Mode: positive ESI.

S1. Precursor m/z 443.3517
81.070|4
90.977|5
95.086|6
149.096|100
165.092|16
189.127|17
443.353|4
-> The ion is C29H47O3+. Likely class: Prenol lipids. Retention time: 6.2 min.
Fragment ions: 81.070 = C6H9+; 95.086 = C7H11+; 149.096 = C10H13O+; 165.092 = C10H13O2+; 189.127 = C13H17O+; 443.353 = precursor

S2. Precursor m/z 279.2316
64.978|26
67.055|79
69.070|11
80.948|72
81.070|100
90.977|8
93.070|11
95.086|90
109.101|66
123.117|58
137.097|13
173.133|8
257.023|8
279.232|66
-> The ion is C18H31O2+. Likely class: Fatty Acyls. Retention time: 6.3 min.
Fragment ions: 67.055 = C5H7+; 69.070 = C5H9+; 81.070 = C6H9+; 93.070 = C7H9+; 95.086 = C7H11+; 109.101 = C8H13+; 123.117 = C9H15+; 137.097 = C9H13O+; 279.232 = precursor

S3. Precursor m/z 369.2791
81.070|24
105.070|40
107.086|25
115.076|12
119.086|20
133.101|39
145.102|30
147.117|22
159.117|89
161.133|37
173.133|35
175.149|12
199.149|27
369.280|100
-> The ion is C25H37O2+. Likely class: Steroids and steroid derivatives. Retention time: 6.3 min.
Fragment ions: 81.070 = C6H9+; 105.070 = C8H9+; 107.086 = C8H11+; 115.076 = C6H11O2+; 119.086 = C9H11+; 133.101 = C10H13+; 145.102 = C11H13+; 147.117 = C11H15+; 159.117 = C12H15+; 161.133 = C12H17+; 173.133 = C13H17+; 199.149 = C15H19+; 369.280 = precursor

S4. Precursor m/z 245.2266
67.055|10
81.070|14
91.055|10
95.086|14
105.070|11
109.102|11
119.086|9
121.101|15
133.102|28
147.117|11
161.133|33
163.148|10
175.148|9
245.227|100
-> The ion is C18H29+. Retention time: 6.3 min.
Fragment ions: 67.055 = C5H7+; 81.070 = C6H9+; 91.055 = C7H7+; 95.086 = C7H11+; 105.070 = C8H9+; 109.102 = C8H13+; 119.086 = C9H11+; 121.101 = C9H13+; 133.102 = C10H13+; 147.117 = C11H15+ (loss of C7H14); 161.133 = C12H17+ (loss of C6H12); 163.148 = C12H19+ (loss of C6H10); 175.148 = C13H19+ (loss of C5H10); 245.227 = precursor
Chance of each structure for C18H30O [M+H-H2O]+: octadeca-7,9,12,15-tetraen-6-ol, CCC=CCC=CCC=CC=CC(O)CCCCC (44%); octadeca-3,6,10,12-tetraen-9-ol, CCC=CCC=CCC(O)C=CC=CCCCCC (6%); octadeca-4,6,9,12-tetraen-3-ol, CCCCCC=CCC=CCC=CC=CC(O)CC (4%); not listed (46%)

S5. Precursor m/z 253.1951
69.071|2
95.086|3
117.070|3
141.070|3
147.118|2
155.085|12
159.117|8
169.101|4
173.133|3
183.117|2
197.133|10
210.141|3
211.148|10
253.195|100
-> The ion is C19H25+. Retention time: 6.3 min.
Fragment ions: 69.071 = C5H9+; 95.086 = C7H11+; 117.070 = C9H9+; 141.070 = C11H9+; 147.118 = C11H15+; 155.085 = C12H11+ (loss of C7H14); 159.117 = C12H15+ (loss of C7H10); 169.101 = C13H13+ (loss of C6H12); 173.133 = C13H17+ (loss of C6H8); 183.117 = C14H15+ (loss of C5H10); 197.133 = C15H17+ (loss of C4H8); 210.141 = C16H18+•; 211.148 = C16H19+ (loss of C3H6); 253.195 = precursor

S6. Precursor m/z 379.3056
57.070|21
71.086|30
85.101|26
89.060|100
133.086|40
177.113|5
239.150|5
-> The ion is C20H43O6+. Retention time: 6.3 min.
Fragment ions: 57.070 = C4H9+; 71.086 = C5H11+; 85.101 = C6H13+; 89.060 = C4H9O2+; 133.086 = C6H13O3+; 177.113 = C8H17O4+; 239.150 = C10H23O6+

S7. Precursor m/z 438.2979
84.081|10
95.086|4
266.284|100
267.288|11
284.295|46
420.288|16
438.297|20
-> LPE O-16:1, C21H44NO6P, [M+H]+ (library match). Class: ether lysophosphatidylethanolamine. Retention time: 6.4 min.
Fragment ions: 84.081 = C5H10N+; 95.086 = C7H11+; 266.284 = C18H36N+; 284.295 = C18H38NO+; 420.288 = C21H43NO5P+ (loss of H2O); 438.297 = precursor

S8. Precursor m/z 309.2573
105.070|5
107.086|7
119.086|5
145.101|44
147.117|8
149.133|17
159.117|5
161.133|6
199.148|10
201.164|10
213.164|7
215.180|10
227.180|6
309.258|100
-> The ion is C23H33+. Possibly formed in the source. Retention time: 6.4 min.
Fragment ions: 105.070 = C8H9+; 107.086 = C8H11+; 119.086 = C9H11+; 145.101 = C11H13+; 147.117 = C11H15+; 149.133 = C11H17+; 159.117 = C12H15+; 161.133 = C12H17+; 199.148 = C15H19+; 201.164 = C15H21+; 213.164 = C16H21+ (loss of C7H12); 215.180 = C16H23+ (loss of C7H10); 227.180 = C17H23+ (loss of C6H10); 309.258 = precursor

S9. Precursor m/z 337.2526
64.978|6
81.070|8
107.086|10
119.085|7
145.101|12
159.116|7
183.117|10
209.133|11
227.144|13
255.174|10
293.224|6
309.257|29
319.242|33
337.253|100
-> Ion formula probably C24H33O+. Retention time: 6.4 min.
Fragment ions: 81.070 = C6H9+; 107.086 = C8H11+; 119.085 = C9H11+; 145.101 = C11H13+; 159.116 = C12H15+; 183.117 = C14H15+; 209.133 = C16H17+; 227.144 = C16H19O+; 255.174 = C18H23O+ (loss of C6H10); 309.257 = C23H33+ (loss of CO); 319.242 = C24H31+ (loss of H2O); 337.253 = precursor

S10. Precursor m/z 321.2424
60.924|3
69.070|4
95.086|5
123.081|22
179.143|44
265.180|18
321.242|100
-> The ion is C20H33O3+. Retention time: 6.4 min.
Fragment ions: 69.070 = C5H9+; 95.086 = C7H11+; 123.081 = C8H11O+; 179.143 = C12H19O+; 265.180 = C16H25O3+ (loss of C4H8); 321.242 = precursor

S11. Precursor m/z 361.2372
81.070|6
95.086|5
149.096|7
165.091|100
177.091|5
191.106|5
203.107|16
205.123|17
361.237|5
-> The ion is C22H33O4+. Likely class: Benzopyrans. Retention time: 6.4 min.
Fragment ions: 81.070 = C6H9+; 95.086 = C7H11+; 149.096 = C10H13O+; 165.091 = C10H13O2+; 177.091 = C11H13O2+; 203.107 = C13H15O2+; 205.123 = C13H17O2+; 361.237 = precursor

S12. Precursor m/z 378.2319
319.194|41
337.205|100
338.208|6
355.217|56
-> No annotation. Retention time: 6.5 min.

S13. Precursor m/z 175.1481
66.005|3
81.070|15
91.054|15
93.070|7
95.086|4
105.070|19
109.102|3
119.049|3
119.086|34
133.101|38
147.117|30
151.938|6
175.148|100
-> The ion is C13H19+. Retention time: 6.5 min.
Fragment ions: 81.070 = C6H9+ (loss of C7H10); 91.054 = C7H7+ (loss of C6H12); 93.070 = C7H9+ (loss of C6H10); 95.086 = C7H11+ (loss of C6H8); 105.070 = C8H9+ (loss of C5H10); 109.102 = C8H13+ (loss of C5H6); 119.086 = C9H11+ (loss of C4H8); 133.101 = C10H13+ (loss of C3H6); 147.117 = C11H15+ (loss of C2H4); 175.148 = precursor

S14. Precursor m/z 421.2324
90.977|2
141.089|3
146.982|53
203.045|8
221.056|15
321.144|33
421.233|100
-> C18H39NaO7P+; most likely C18H39O7P as [M+Na]+. No structure assigned. Likely class: Organic phosphoric acids and derivatives. Retention time: 6.5 min.
Fragment ions: 141.089 = C6H14NaO2+; 146.982 = C2H5NaO4P+; 203.045 = C6H13NaO4P+; 221.056 = C6H15NaO5P+; 321.144 = C12H27NaO6P+; 421.233 = precursor
Chance of each structure for C18H39O7P [M+Na]+: Tri(butoxyethyl)phosphate, CCCCOCCOP(=O)(OCCOCCCC)OCCOCCCC (17%); not listed (83%)

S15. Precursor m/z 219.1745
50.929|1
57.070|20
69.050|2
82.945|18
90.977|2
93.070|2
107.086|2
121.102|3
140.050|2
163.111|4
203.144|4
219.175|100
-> C15H23O+; most likely C15H22O as [M+H]+. No structure assigned. Retention time: 6.6 min.
Fragment ions: 57.070 = C4H9+; 93.070 = C7H9+; 107.086 = C8H11+; 121.102 = C9H13+ (loss of C6H10O); 163.111 = C11H15O+ (loss of C4H8); 203.144 = C14H19O+ (loss of CH4); 219.175 = precursor
Chance of each structure: 3,5-Di-tert-butylbenzaldehyde, CC(C)(C)c1cc(C=O)cc(C(C)(C)C)c1 as [M+H]+ (37%); 3,5-Di-tert-butyl-4-hydroxybenzyl alcohol, CC(C)(C)c1cc(CO)cc(C(C)(C)C)c1O as [M+H-H2O]+ (5%); not listed (58%)

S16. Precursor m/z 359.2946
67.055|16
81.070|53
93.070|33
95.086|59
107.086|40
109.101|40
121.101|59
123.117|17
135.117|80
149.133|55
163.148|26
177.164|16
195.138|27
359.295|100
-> Neutral formula C24H40O3 ([M+H-H2O]+); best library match Lithocholic acid, SMILES C12(C)CCC3C(CCC4CC(O)CCC43C)C1CCC2C(C)CCC(=O)O. No standard was run, so an isomer is possible. Belongs to Steroids and steroid derivatives. Retention time: 6.6 min.
Fragment ions: 67.055 = C5H7+; 81.070 = C6H9+; 93.070 = C7H9+; 95.086 = C7H11+; 107.086 = C8H11+; 109.101 = C8H13+; 121.101 = C9H13+; 123.117 = C9H15+; 135.117 = C10H15+; 149.133 = C11H17+; 163.148 = C12H19+; 177.164 = C13H21+; 195.138 = C12H19O2+; 359.295 = precursor

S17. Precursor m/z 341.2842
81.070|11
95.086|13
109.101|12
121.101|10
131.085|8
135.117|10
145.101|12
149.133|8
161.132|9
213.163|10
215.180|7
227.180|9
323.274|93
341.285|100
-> The ion is C24H37O+. Likely class: Steroids and steroid derivatives. Retention time: 6.6 min.
Fragment ions: 81.070 = C6H9+; 95.086 = C7H11+; 109.101 = C8H13+; 121.101 = C9H13+; 131.085 = C10H11+; 135.117 = C10H15+; 145.101 = C11H13+; 149.133 = C11H17+; 161.132 = C12H17+; 213.163 = C16H21+; 215.180 = C16H23+; 227.180 = C17H23+; 323.274 = C24H35+ (loss of H2O); 341.285 = precursor

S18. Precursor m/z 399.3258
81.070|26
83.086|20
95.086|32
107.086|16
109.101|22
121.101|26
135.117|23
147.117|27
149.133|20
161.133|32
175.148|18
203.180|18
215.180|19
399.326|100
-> Level 3: related to the [M+H-2H2O]+ ion of ChenoDeoxyCholic acid, CC(CCC(=O)O)C1CCC2C3C(O)CC4CC(O)CCC4(C)C3CCC12C, with +C3H6 (+42.0470 Da). (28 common, 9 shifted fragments) That gives C27H43O2+. The link is tentative. Retention time: 6.7 min.
Fragment ions: 81.070 = C6H9+; 83.086 = C6H11+; 95.086 = C7H11+; 107.086 = C8H11+; 109.101 = C8H13+; 121.101 = C9H13+; 135.117 = C10H15+; 147.117 = C11H15+; 149.133 = C11H17+; 161.133 = C12H17+; 175.148 = C13H19+; 203.180 = C15H23+; 215.180 = C16H23+; 399.326 = precursor

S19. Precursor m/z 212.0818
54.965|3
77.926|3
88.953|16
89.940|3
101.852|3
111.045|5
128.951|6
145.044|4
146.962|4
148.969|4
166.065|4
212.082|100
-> No confident match or formula. Retention time: 6.7 min.

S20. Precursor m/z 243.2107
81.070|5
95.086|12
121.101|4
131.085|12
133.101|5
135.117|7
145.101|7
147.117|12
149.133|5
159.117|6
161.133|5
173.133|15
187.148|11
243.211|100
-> The ion is C18H27+. Retention time: 6.7 min.
Fragment ions: 81.070 = C6H9+; 95.086 = C7H11+; 121.101 = C9H13+; 131.085 = C10H11+; 133.101 = C10H13+; 135.117 = C10H15+; 145.101 = C11H13+ (loss of C7H14); 147.117 = C11H15+ (loss of C7H12); 149.133 = C11H17+ (loss of C7H10); 159.117 = C12H15+ (loss of C6H12); 161.133 = C12H17+ (loss of C6H10); 173.133 = C13H17+ (loss of C5H10); 187.148 = C14H19+ (loss of C4H8); 243.211 = precursor

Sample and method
Species: Rattus norvegicus
Instrument: Q Exactive
Preparation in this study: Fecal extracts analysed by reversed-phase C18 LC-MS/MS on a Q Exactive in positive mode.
Sample metadata: setting: normal light-dark cycle; material: feces; treatment: prebiotic diet
Project: ONR Primary - Rat - fecal
MassIVE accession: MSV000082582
